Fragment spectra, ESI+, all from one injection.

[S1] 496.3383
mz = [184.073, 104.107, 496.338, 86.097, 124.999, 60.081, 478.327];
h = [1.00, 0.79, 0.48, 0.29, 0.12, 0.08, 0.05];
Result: LPC 16:0, C24H50NO7P, [M+H]+; lysophosphatidylcholine by its class-specific fragments. Eluted at 282 s.
Annotated peaks: 496.338: precursor | 478.327: C24H49NO6P+ (H2O lost) | 184.073: C5H15NO4P+ | 124.999: C2H6O4P+ | 104.107: C5H14NO+ | 86.097: C5H12N+ | 60.081: C3H10N+

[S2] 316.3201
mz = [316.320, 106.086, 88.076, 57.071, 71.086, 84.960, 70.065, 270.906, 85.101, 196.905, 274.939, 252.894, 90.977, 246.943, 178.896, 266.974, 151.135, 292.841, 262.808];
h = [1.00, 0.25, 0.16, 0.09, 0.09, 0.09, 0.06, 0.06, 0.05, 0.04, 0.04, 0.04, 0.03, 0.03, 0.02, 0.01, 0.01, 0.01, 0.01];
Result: Ion formula C19H42NO2+; adduct and structure open. Confidence 1.00. Eluted at 244 s.
Annotated peaks: 316.320: precursor | 85.101: C6H13+ | 71.086: C5H11+ | 57.071: C4H9+

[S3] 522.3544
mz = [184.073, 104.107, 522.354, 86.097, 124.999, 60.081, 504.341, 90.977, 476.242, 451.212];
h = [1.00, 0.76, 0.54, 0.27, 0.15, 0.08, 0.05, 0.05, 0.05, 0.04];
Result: Fragments are those of a lysophosphatidylcholine. Mass fits LPC 18:1, C26H52NO7P, as [M+H]+. Double-bond position and branching are not determined. Eluted at 291 s.
Annotated peaks: 522.354: precursor | 504.341: C26H51NO6P+ (H2O lost) | 184.073: C5H15NO4P+ | 124.999: C2H6O4P+ | 104.107: C5H14NO+ | 86.097: C5H12N+ | 60.081: C3H10N+

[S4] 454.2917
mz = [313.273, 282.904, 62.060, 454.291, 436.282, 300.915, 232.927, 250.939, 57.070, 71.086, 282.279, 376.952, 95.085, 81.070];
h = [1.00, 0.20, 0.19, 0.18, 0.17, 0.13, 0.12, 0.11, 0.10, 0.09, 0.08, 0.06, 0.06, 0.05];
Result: lysophosphatidylethanolamine; LPE 16:0; C21H44NO7P; [M+H]+. Eluted at 282 s.
Annotated peaks: 454.291: precursor | 436.282: C21H43NO6P+ (H2O lost) | 313.273: C19H37O3+ (C2H8NO4P lost) | 282.279: C18H36NO+ (C3H9O6P lost) | 95.085: C7H11+ | 81.070: C6H9+ | 71.086: C5H11+ | 62.060: C2H8NO+ | 57.070: C4H9+

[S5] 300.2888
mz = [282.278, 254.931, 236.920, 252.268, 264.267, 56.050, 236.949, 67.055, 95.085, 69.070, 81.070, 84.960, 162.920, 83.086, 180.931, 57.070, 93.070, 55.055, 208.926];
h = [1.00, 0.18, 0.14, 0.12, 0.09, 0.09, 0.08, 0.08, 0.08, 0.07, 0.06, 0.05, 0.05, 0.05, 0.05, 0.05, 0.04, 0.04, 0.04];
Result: C18H38NO2+; most likely C18H37NO2 as [M+H]+. No structure assigned. Class: Fatty Acyls. Confidence 0.71. Eluted at 254 s.
Annotated peaks: 282.278: C18H36NO+ (H2O lost) | 264.267: C18H34N+ (2 H2O lost) | 252.268: C17H34N+ (CH4O2 lost) | 95.085: C7H11+ | 93.070: C7H9+ | 83.086: C6H11+ | 81.070: C6H9+ | 69.070: C5H9+ | 67.055: C5H7+ | 57.070: C4H9+ | 56.050: C3H6N+ | 55.055: C4H7+
Ranked candidates for C18H37NO2 [M+H]+: 9% 3-dehydro-sphinganine, CCCCCCCCCCCCCCCC(=O)C(N)CO | 91% something else

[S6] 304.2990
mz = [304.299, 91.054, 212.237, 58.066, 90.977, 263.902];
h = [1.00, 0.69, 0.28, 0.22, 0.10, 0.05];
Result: Benzododecinium, CCCCCCCCCCCC[N+](C)(C)Cc1ccccc1 or a close isomer (C21H38N, [M]+). Class: Benzene and substituted derivatives. Confidence 0.95. Eluted at 257 s.
Annotated peaks: 304.299: precursor | 212.237: C14H30N+ (C7H8 lost) | 91.054: C7H7+ | 58.066: C3H8N+
Ranked candidates for C21H38N [M]+: 95% Benzododecinium, CCCCCCCCCCCC[N+](C)(C)Cc1ccccc1 | 5% something else

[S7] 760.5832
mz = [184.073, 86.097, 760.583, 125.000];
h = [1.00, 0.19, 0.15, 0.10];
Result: phosphatidylcholine; PC 34:1; C42H82NO8P; [M+H]+. Eluted at 305 s.
Annotated peaks: 760.583: precursor | 184.073: C5H15NO4P+ | 125.000: C2H6O4P+ | 86.097: C5H12N+

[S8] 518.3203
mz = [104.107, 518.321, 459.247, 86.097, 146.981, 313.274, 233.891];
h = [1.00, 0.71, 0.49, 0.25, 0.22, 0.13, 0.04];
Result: C24H50NO7P, seen as [M+Na]+: LPC 16:0. The spectrum gives chain length, not branching or attachment site. Belongs to lysophosphatidylcholine. Eluted at 283 s.
Annotated peaks: 518.321: precursor | 459.247: C21H41NaO7P+ (C3H9N lost) | 313.274: C19H37O3+ | 146.981: C2H5NaO4P+ | 104.107: C5H14NO+ | 86.097: C5H12N+

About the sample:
Study design: Extracts of sunitinib-resistant clear cell renal cell carcinoma cells (Caki-1-SR) were treated with single drugs or an optimized four-drug combination, and compared with untreated control cells. Lipid and drug metabolites were profiled by LC-HRMS/MS in positive mode to understand the mechanism of the combination.
Preparation in this study: Cell extracts analysed by UPLC (ACQUITY I-Class) coupled to Q Exactive HRMS/MS in positive ionisation mode; apolar metabolites focused.
Sample metadata: method: positive mode LC-MS, Q Exactive; run type: pooled QC
Project: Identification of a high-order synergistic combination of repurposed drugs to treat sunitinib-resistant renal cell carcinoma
Tags: cancer cells
